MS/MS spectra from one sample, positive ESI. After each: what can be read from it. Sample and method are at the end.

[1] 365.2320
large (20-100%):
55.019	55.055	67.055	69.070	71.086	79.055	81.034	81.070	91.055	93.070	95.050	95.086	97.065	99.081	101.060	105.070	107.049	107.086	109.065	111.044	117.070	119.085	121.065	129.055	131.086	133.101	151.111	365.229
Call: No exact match. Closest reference: Corticosterone, CC12CCC(=O)C=C1CCC1C2C(O)CC2(C)C(C(=O)CO)CCC12 ([M+H]+ 347.2217), shifted by +18.0106 (+H2O). That gives C21H33O5+. Treat the relationship as a lead only. tR 2.6 min.
Assigned peaks: 365.229 = C21H33O5+ precursor; 151.111 = C10H15O+; 133.101 = C10H13+; 131.086 = C10H11+; 121.065 = C8H9O+; 119.085 = C9H11+; 117.070 = C9H9+; 109.065 = C7H9O+; 107.086 = C8H11+; 107.049 = C7H7O+; 105.070 = C8H9+; 101.060 = C5H9O2+; 99.081 = C6H11O+; 97.065 = C6H9O+; 95.086 = C7H11+; 95.050 = C6H7O+; 93.070 = C7H9+; 91.055 = C7H7+; 81.070 = C6H9+; 79.055 = C6H7+; 69.070 = C5H9+; 67.055 = C5H7+; 55.055 = C4H7+; 55.019 = C3H3O+

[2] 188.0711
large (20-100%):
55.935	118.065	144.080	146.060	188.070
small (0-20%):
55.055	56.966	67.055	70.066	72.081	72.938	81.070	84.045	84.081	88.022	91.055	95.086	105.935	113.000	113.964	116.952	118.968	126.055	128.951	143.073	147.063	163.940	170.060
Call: Composition C11H10NO2+; not identified further. Possibly formed in the source. tR 1.8 min.
Assigned peaks: 188.070 = C11H10NO2+ precursor; 170.060 = C11H8NO+ loss of H2O; 146.060 = C9H8NO+ loss of C2H2O; 144.080 = C10H10N+ loss of CO2; 118.065 = C8H8N+ loss of C3H2O2; 91.055 = C7H7+ loss of C4H3NO2; 84.045 = C4H6NO+; 67.055 = C5H7+

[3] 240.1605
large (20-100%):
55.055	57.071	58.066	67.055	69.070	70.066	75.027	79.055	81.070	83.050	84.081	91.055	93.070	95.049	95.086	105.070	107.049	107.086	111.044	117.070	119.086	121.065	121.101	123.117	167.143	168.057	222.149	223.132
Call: Composition C13H22NO3+; not identified further. tR 2.4 min.
Assigned peaks: 222.149 = C13H20NO2+ loss of H2O; 167.143 = C11H19O+ loss of C2H3NO2; 123.117 = C9H15+; 121.101 = C9H13+; 121.065 = C8H9O+; 119.086 = C9H11+; 117.070 = C9H9+; 111.044 = C6H7O2+; 107.086 = C8H11+; 107.049 = C7H7O+; 105.070 = C8H9+; 95.086 = C7H11+; 95.049 = C6H7O+; 93.070 = C7H9+; 91.055 = C7H7+; 83.050 = C5H7O+; 81.070 = C6H9+; 79.055 = C6H7+; 69.070 = C5H9+; 67.055 = C5H7+; 57.071 = C4H9+; 55.055 = C4H7+

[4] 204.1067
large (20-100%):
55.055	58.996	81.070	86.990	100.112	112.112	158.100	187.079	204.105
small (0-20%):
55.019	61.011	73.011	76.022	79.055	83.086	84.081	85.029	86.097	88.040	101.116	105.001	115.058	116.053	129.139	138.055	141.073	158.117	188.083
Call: Ion C9H18NO2S+, likely [M+H]+ of C9H17NO2S; structure open. Class: Carboxylic acids and derivatives. tR 2.4 min.
Candidates for C9H17NO2S [M+H]+, with the chance of each: 2-pentyl-1,3-thiazolidine-4-carboxylic acid, CCCCCC1NC(C(=O)O)CS1: 27%; 2-pentan-2-yl-1,3-thiazolidine-4-carboxylic acid, CCCC(C)C1NC(C(=O)O)CS1: 12%; CC(C)CCC1NC(C(=O)O)CS1 (in silico): 4%; CCC(C)CC1NC(C(=O)O)CS1 (in silico): 3%; other: 54%
Assigned peaks: 204.105 = C9H18NO2S+ precursor; 187.079 = C9H15O2S+ loss of NH3; 158.117 = C8H16NO2+ loss of CH2S; 158.100 = C8H16NS+ loss of CH2O2; 141.073 = C8H13S+ loss of CH5NO2; 116.053 = C5H10NS+ loss of C4H8O2; 115.058 = C6H11S+ loss of C3H7NO2; 112.112 = C7H14N+ loss of C2H4O2S; 105.001 = C3H5O2S+ loss of C6H13N; 100.112 = C6H14N+; 88.040 = C3H6NO2+; 86.990 = C3H3OS+; 86.097 = C5H12N+; 85.029 = C4H5O2+; 84.081 = C5H10N+; 83.086 = C6H11+; 81.070 = C6H9+; 79.055 = C6H7+; 76.022 = C2H6NS+; 73.011 = C3H5S+; 61.011 = C2H5S+; 58.996 = C2H3S+; 55.055 = C4H7+; 55.019 = C3H3O+

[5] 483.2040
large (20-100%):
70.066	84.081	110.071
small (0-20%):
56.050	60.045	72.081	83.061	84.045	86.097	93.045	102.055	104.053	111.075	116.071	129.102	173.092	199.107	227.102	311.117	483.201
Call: Ion C20H31N6O6S+, likely [M+H]+ of C20H30N6O6S; structure open. tR 2.1 min.
Candidates for C20H30N6O6S [M+H]+, with the chance of each: CSCCC(NC(C)=O)C(=O)NC(Cc1cnc[nH]1)C(=O)N1CCCC1C(=O)NCC(=O)O (in silico): 23%; other: 77%
Assigned peaks: 483.201 = C20H31N6O6S+ precursor; 311.117 = C13H19N4O3S+; 173.092 = C7H13N2O3+; 129.102 = C6H13N2O+; 116.071 = C5H10NO2+; 110.071 = C5H8N3+; 93.045 = C5H5N2+; 86.097 = C5H12N+; 84.081 = C5H10N+; 84.045 = C4H6NO+; 83.061 = C4H7N2+; 72.081 = C4H10N+; 70.066 = C4H8N+; 56.050 = C3H6N+

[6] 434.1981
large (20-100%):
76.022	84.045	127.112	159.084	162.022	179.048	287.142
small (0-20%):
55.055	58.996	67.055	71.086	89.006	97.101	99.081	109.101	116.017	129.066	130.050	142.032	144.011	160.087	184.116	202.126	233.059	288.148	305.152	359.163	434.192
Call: Ion C18H32N3O7S+, likely [M+H]+ of C18H31N3O7S; structure open. tR 2.4 min.
Candidates for C18H31N3O7S [M+H]+, with the chance of each: CCCCCC(=O)CCSCC(NC(=O)CCC(N)C(=O)O)C(=O)NCC(=O)O (in silico): 21%; other: 79%
Assigned peaks: 434.192 = C18H32N3O7S+ precursor; 359.163 = C16H27N2O5S+ loss of C2H5NO2; 305.152 = C13H25N2O4S+; 287.142 = C13H23N2O3S+; 202.126 = C10H20NOS+; 184.116 = C10H18NS+; 179.048 = C5H11N2O3S+; 162.022 = C5H8NO3S+; 159.084 = C8H15OS+; 144.011 = C5H6NO2S+; 142.032 = C6H8NOS+; 130.050 = C5H8NO3+; 129.066 = C5H9N2O2+; 127.112 = C8H15O+; 116.017 = C4H6NOS+; 109.101 = C8H13+; 99.081 = C6H11O+; 97.101 = C7H13+; 89.006 = C3H5OS+; 84.045 = C4H6NO+; 76.022 = C2H6NS+; 71.086 = C5H11+; 67.055 = C5H7+; 58.996 = C2H3S+; 55.055 = C4H7+

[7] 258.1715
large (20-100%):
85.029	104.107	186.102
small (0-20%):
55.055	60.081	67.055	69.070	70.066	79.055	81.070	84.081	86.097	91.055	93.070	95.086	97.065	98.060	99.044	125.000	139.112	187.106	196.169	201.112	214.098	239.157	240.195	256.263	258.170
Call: CAR 6:1, C13H23NO4, [M+H]+; acylcarnitine by its class-specific fragments. Double-bond position and branching are not determined. tR 2.3 min.
Assigned peaks: 258.170 = C13H24NO4+ precursor; 201.112 = C10H17O4+ loss of C3H7N; 196.169 = C12H22NO+ loss of CH2O3; 139.112 = C9H15O+; 104.107 = C5H14NO+; 99.044 = C5H7O2+; 98.060 = C5H8NO+; 95.086 = C7H11+; 86.097 = C5H12N+; 85.029 = C4H5O2+; 84.081 = C5H10N+; 81.070 = C6H9+; 70.066 = C4H8N+; 69.070 = C5H9+; 67.055 = C5H7+; 60.081 = C3H10N+

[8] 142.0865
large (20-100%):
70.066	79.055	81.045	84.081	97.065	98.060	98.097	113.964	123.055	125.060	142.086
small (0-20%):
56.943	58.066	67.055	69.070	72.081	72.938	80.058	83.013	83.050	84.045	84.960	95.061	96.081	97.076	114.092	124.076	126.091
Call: Composition C7H12NO2+; not identified further. tR 0.4 min.
Assigned peaks: 142.086 = C7H12NO2+ precursor; 125.060 = C7H9O2+ loss of NH3; 97.065 = C6H9O+ loss of CH3NO; 83.050 = C5H7O+ loss of C2H5NO; 83.013 = C4H3O2+ loss of C3H9N; 79.055 = C6H7+ loss of CH5NO2; 69.070 = C5H9+ loss of C2H3NO2; 67.055 = C5H7+ loss of C2H5NO2

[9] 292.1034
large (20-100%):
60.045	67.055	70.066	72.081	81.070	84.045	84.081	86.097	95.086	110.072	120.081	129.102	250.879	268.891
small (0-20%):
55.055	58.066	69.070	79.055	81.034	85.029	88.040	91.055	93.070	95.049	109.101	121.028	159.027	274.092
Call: Tentative composition C11H18NO8+. This ion alone may not settle the call. tR 0.8 min.
Assigned peaks: 274.092 = C11H16NO7+ loss of H2O; 121.028 = C7H5O2+; 120.081 = C8H10N+; 109.101 = C8H13+; 95.086 = C7H11+; 95.049 = C6H7O+; 93.070 = C7H9+; 91.055 = C7H7+; 88.040 = C3H6NO2+; 86.097 = C5H12N+; 85.029 = C4H5O2+; 84.081 = C5H10N+; 84.045 = C4H6NO+; 81.070 = C6H9+; 81.034 = C5H5O+; 79.055 = C6H7+; 72.081 = C4H10N+; 70.066 = C4H8N+; 69.070 = C5H9+; 67.055 = C5H7+; 60.045 = C2H6NO+; 58.066 = C3H8N+; 55.055 = C4H7+

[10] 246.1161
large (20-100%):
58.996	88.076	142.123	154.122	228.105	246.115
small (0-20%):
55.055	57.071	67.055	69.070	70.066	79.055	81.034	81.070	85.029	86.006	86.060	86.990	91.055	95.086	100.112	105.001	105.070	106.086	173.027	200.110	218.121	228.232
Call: Composition C11H20NO3S+; not identified further. tR 2.6 min.
Assigned peaks: 246.115 = C11H20NO3S+ precursor; 228.105 = C11H18NO2S+ loss of H2O; 218.121 = C10H20NO2S+ loss of CO; 200.110 = C10H18NOS+ loss of CH2O2; 173.027 = C7H9O3S+ loss of C4H11N; 154.122 = C9H16NO+ loss of C2H4O2S; 142.123 = C8H16NO+; 106.086 = C4H12NO2+; 105.070 = C8H9+; 105.001 = C3H5O2S+; 100.112 = C6H14N+; 95.086 = C7H11+; 91.055 = C7H7+; 88.076 = C4H10NO+; 86.990 = C3H3OS+; 86.060 = C4H8NO+; 86.006 = C3H4NS+; 85.029 = C4H5O2+; 81.070 = C6H9+; 81.034 = C5H5O+; 79.055 = C6H7+; 70.066 = C4H8N+; 69.070 = C5H9+; 67.055 = C5H7+; 58.996 = C2H3S+; 57.071 = C4H9+; 55.055 = C4H7+

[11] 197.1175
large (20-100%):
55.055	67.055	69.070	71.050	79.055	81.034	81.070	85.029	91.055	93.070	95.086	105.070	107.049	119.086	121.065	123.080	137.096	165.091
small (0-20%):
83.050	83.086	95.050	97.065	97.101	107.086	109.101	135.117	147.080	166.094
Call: Composition C11H17O3+; not identified further. tR 2.6 min.
Assigned peaks: 165.091 = C10H13O2+ loss of CH4O; 147.080 = C10H11O+ loss of CH6O2; 137.096 = C9H13O+ loss of C2H4O2; 135.117 = C10H15+ loss of CH2O3; 123.080 = C8H11O+ loss of C3H6O2; 121.065 = C8H9O+ loss of C3H8O2; 119.086 = C9H11+ loss of C2H6O3; 109.101 = C8H13+ loss of C3H4O3; 107.086 = C8H11+ loss of C3H6O3; 107.049 = C7H7O+ loss of C4H10O2; 105.070 = C8H9+ loss of C3H8O3; 97.101 = C7H13+; 97.065 = C6H9O+; 95.086 = C7H11+; 95.050 = C6H7O+; 93.070 = C7H9+; 91.055 = C7H7+; 85.029 = C4H5O2+; 83.086 = C6H11+; 83.050 = C5H7O+; 81.070 = C6H9+; 81.034 = C5H5O+; 79.055 = C6H7+; 71.050 = C4H7O+; 69.070 = C5H9+; 67.055 = C5H7+; 55.055 = C4H7+

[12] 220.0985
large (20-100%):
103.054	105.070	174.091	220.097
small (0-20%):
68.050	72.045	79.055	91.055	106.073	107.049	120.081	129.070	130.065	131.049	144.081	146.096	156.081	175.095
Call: Composition C12H14NO3+; not identified further. tR 2.3 min.
Assigned peaks: 220.097 = C12H14NO3+ precursor; 174.091 = C11H12NO+ loss of CH2O2; 156.081 = C11H10N+ loss of CH2O2 + H2O; 146.096 = C10H12N+ loss of C2H2O3; 144.081 = C10H10N+ loss of C2H4O3; 131.049 = C9H7O+ loss of C3H7NO2; 130.065 = C9H8N+ loss of C3H6O3; 129.070 = C10H9+ loss of C2H5NO3; 120.081 = C8H10N+; 107.049 = C7H7O+; 105.070 = C8H9+; 103.054 = C8H7+; 91.055 = C7H7+; 79.055 = C6H7+; 72.045 = C3H6NO+; 68.050 = C4H6N+

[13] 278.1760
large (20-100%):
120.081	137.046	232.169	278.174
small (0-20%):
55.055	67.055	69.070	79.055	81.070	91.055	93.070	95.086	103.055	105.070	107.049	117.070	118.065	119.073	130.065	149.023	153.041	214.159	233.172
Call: Ion C16H24NO3+, likely [M+H]+ of C16H23NO3; structure open. tR 2.5 min.
Assigned peaks: 278.174 = C16H24NO3+ precursor; 232.169 = C15H22NO+ loss of CH2O2; 214.159 = C15H20N+ loss of CH2O2 + H2O; 130.065 = C9H8N+; 120.081 = C8H10N+; 119.073 = C8H9N+•; 105.070 = C8H9+; 103.055 = C8H7+; 95.086 = C7H11+; 93.070 = C7H9+; 91.055 = C7H7+; 81.070 = C6H9+; 79.055 = C6H7+; 69.070 = C5H9+; 67.055 = C5H7+; 55.055 = C4H7+

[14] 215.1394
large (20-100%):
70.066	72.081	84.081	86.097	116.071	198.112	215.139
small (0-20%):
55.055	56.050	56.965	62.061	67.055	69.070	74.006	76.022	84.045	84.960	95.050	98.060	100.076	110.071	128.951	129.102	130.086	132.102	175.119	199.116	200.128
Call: Ion C10H19N2O3+, likely [M+H]+ of C10H18N2O3; structure open. tR 0.5 min.
Candidates for C10H18N2O3 [M+H]+, with the chance of each: 1-(4-amino-2-methylbutanoyl)pyrrolidine-2-carboxylic acid, CC(CCN)C(=O)N1CCCC1C(=O)O: 7%; 1-(5-aminopentanoyl)pyrrolidine-2-carboxylic acid, NCCCCC(=O)N1CCCC1C(=O)O (in silico): 6%; other: 87%
Assigned peaks: 215.139 = C10H19N2O3+ precursor; 198.112 = C10H16NO3+ loss of NH3; 132.102 = C6H14NO2+ loss of C4H5NO; 130.086 = C6H12NO2+ loss of C4H7NO; 129.102 = C6H13N2O+ loss of C4H6O2; 116.071 = C5H10NO2+ loss of C5H9NO; 100.076 = C5H10NO+; 98.060 = C5H8NO+; 95.050 = C6H7O+; 86.097 = C5H12N+; 84.081 = C5H10N+; 84.045 = C4H6NO+; 72.081 = C4H10N+; 70.066 = C4H8N+; 69.070 = C5H9+; 67.055 = C5H7+; 62.061 = C2H8NO+; 56.050 = C3H6N+; 55.055 = C4H7+

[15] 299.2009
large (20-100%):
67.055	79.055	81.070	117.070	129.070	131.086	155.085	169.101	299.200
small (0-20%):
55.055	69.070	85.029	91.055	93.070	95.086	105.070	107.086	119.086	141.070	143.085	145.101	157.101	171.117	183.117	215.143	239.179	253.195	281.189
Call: Composition C20H27O2+; not identified further. tR 2.5 min.
Assigned peaks: 299.200 = C20H27O2+ precursor; 281.189 = C20H25O+ loss of H2O; 253.195 = C19H25+ loss of CH2O2; 239.179 = C18H23+ loss of C2H4O2; 215.143 = C15H19O+ loss of C5H8O; 183.117 = C14H15+; 171.117 = C13H15+; 169.101 = C13H13+; 157.101 = C12H13+; 155.085 = C12H11+; 145.101 = C11H13+; 143.085 = C11H11+; 141.070 = C11H9+; 131.086 = C10H11+; 129.070 = C10H9+; 119.086 = C9H11+; 117.070 = C9H9+; 107.086 = C8H11+; 105.070 = C8H9+; 95.086 = C7H11+; 93.070 = C7H9+; 91.055 = C7H7+; 85.029 = C4H5O2+; 81.070 = C6H9+; 79.055 = C6H7+; 69.070 = C5H9+; 67.055 = C5H7+; 55.055 = C4H7+

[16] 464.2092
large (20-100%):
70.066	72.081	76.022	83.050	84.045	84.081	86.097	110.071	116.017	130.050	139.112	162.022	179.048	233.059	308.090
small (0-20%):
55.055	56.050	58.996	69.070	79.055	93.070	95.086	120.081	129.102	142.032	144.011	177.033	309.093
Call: Level 3: C19H33N3O8S | [M+H]+ | 4-hydroxynonenal glutathione or isomer | C(=O)(O)CNC(=O)C(CSC(CC=O)C(O)CCCCC)NC(=O)CCC(N)C(=O)O. tR 2.3 min.
Assigned peaks: 308.090 = C10H18N3O6S+; 179.048 = C5H11N2O3S+; 162.022 = C5H8NO3S+; 139.112 = C9H15O+; 130.050 = C5H8NO3+; 116.017 = C4H6NOS+; 86.097 = C5H12N+; 84.081 = C5H10N+; 84.045 = C4H6NO+; 83.050 = C5H7O+; 76.022 = C2H6NS+

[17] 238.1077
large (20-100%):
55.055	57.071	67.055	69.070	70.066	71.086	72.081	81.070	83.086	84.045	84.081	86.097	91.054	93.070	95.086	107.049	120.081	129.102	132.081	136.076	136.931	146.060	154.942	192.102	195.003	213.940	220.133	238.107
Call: Ion C12H16NO4+, likely [M+H]+ of C12H15NO4; structure open. tR 0.7 min.
Assigned peaks: 238.107 = C12H16NO4+ precursor; 192.102 = C11H14NO2+ loss of CH2O2; 146.060 = C9H8NO+ loss of C3H8O3; 136.076 = C8H10NO+; 132.081 = C9H10N+; 120.081 = C8H10N+; 107.049 = C7H7O+; 95.086 = C7H11+; 93.070 = C7H9+; 91.054 = C7H7+; 86.097 = C5H12N+; 84.081 = C5H10N+; 84.045 = C4H6NO+; 83.086 = C6H11+; 81.070 = C6H9+; 72.081 = C4H10N+; 71.086 = C5H11+; 70.066 = C4H8N+; 69.070 = C5H9+; 67.055 = C5H7+; 57.071 = C4H9+; 55.055 = C4H7+

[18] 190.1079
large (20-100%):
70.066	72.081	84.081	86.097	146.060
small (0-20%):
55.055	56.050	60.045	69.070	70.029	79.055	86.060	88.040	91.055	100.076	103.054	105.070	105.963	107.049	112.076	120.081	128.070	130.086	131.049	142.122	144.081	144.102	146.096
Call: Composition C8H16NO4+; not identified further. tR 0.6 min.
Assigned peaks: 144.102 = C7H14NO2+ loss of CH2O2; 130.086 = C6H12NO2+ loss of C2H4O2; 128.070 = C6H10NO2+ loss of C2H6O2; 112.076 = C6H10NO+ loss of C2H6O3; 107.049 = C7H7O+ loss of CH9NO3; 100.076 = C5H10NO+ loss of C3H6O3; 91.055 = C7H7+ loss of CH9NO4; 88.040 = C3H6NO2+; 86.097 = C5H12N+; 86.060 = C4H8NO+; 84.081 = C5H10N+; 79.055 = C6H7+; 72.081 = C4H10N+; 70.066 = C4H8N+; 70.029 = C3H4NO+; 69.070 = C5H9+; 60.045 = C2H6NO+; 56.050 = C3H6N+; 55.055 = C4H7+

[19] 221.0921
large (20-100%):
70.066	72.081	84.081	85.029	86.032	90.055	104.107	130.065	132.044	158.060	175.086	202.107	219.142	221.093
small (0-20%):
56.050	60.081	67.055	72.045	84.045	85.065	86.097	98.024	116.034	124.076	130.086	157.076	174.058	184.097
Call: Tentative composition C11H13N2O3+. tR 0.5 min.
Candidates for C11H12N2O3 [M+H]+, with the chance of each: Oxindolylalanine, NC(CC1C(=O)Nc2ccccc21)C(=O)O: 17%; CC(O)C1NC(=O)c2ccccc2NC1=O (in silico): 3%; other: 80%
Assigned peaks: 221.093 = C11H13N2O3+ precursor; 175.086 = C10H11N2O+ loss of CH2O2; 158.060 = C10H8NO+ loss of CH5NO2; 157.076 = C10H9N2+ loss of CH2O2 + H2O; 132.044 = C8H6NO+ loss of C3H7NO2; 130.065 = C9H8N+ loss of C2H5NO3; 124.076 = C7H10NO+ loss of C4H3NO2; 116.034 = C4H6NO3+; 98.024 = C4H4NO2+; 90.055 = C3H8NO2+; 85.065 = C5H9O+; 85.029 = C4H5O2+; 84.081 = C5H10N+; 84.045 = C4H6NO+; 72.045 = C3H6NO+; 70.066 = C4H8N+; 67.055 = C5H7+; 56.050 = C3H6N+

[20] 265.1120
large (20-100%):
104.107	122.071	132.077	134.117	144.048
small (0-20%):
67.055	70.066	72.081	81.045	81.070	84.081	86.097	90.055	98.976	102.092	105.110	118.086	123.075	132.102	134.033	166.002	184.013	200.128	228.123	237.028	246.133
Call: Composition C12H17N4OS+; not identified further. tR 0.4 min.
Assigned peaks: 144.048 = C6H10NOS+; 122.071 = C6H8N3+; 102.092 = C5H12NO+; 86.097 = C5H12N+; 84.081 = C5H10N+; 81.045 = C4H5N2+; 70.066 = C4H8N+

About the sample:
Species: Mus musculus
Acquired on: Q Exactive Plus
Run details: health: acute Chagas disease (T. cruzi infected); time: 10 days of treatment; intestine segment position: C; treatment: benznidazole; material: large intestine tissue
Study: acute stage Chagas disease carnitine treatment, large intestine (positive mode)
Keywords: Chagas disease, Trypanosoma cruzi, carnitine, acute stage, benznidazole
